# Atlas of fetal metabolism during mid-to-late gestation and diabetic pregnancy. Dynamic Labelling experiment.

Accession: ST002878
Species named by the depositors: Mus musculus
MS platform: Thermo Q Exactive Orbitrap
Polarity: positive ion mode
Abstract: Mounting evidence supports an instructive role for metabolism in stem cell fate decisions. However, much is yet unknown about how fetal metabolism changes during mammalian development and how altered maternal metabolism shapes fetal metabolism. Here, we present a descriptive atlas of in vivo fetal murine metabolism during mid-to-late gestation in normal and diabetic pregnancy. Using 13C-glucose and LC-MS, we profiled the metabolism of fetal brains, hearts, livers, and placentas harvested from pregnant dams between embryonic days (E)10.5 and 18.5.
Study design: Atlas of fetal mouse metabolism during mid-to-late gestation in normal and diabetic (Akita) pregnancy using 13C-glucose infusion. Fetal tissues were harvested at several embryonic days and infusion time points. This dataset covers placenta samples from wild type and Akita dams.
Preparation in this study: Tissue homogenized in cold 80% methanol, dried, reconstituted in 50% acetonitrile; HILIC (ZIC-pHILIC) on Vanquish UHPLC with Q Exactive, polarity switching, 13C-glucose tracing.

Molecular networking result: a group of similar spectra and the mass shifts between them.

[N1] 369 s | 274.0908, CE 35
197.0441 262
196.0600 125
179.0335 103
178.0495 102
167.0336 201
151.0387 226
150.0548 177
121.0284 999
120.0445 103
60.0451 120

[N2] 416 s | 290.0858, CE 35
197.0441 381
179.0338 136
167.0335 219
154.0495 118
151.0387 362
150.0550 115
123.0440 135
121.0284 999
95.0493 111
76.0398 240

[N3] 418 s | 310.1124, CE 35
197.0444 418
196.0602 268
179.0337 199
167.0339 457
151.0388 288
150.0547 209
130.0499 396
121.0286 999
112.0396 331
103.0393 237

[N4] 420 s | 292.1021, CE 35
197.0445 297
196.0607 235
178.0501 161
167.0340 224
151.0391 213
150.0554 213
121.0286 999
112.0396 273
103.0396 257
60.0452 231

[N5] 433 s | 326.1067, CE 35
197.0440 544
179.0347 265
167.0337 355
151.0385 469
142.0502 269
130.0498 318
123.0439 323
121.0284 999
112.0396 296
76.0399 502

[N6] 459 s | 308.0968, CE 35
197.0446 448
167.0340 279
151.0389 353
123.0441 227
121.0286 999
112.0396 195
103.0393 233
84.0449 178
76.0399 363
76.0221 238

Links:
N5 vs N2: delta m/z 36.0209, +H4O2
N2 vs N1: delta m/z 15.9950, +O
N6 vs N2: delta m/z 18.0110, +H2O
N4 vs N1: delta m/z 18.0113, +H2O
N3 vs N1: delta m/z 36.0216, +H4O2

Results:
N5: Level 2: N-Glycolylneuraminic acid | C11H19NO10 | [M+H]+ | O=C(CO)NC1C(O)CC(O)(C(=O)O)OC1C(O)C(O)CO
N2: Level 3: related to the [M+H-2H2O]+ ion of N-acetylneuraminate, CC(=O)NC1C(O)CC(O)(C(=O)O)OC1C(O)C(O)CO, with +O (+15.9949 Da). Ion formula C11H16NO8+. Likely change: an extra oxygen (hydroxylated or oxidized form). The formula is firmer than the structure.
N1: Ion C11H16NO7+, likely [M+H-2H2O]+ of C11H19NO9; structure open.
N6: Level 3: related to the [M+H]+ ion of N-acetylneuraminate, CC(=O)NC1C(O)CC(O)(C(=O)O)OC1C(O)C(O)CO, with -H2 (-2.0157 Da). Likely C11H17NO9, observed as [M+H]+. Suggests two fewer hydrogens (one more ring or double bond). The formula is firmer than the structure.
N4: Ion C11H18NO8+, likely [M+H]+ of C11H17NO8; structure open.
N3: Ion C11H20NO9+, likely [M+H]+ of C11H19NO9; structure open.
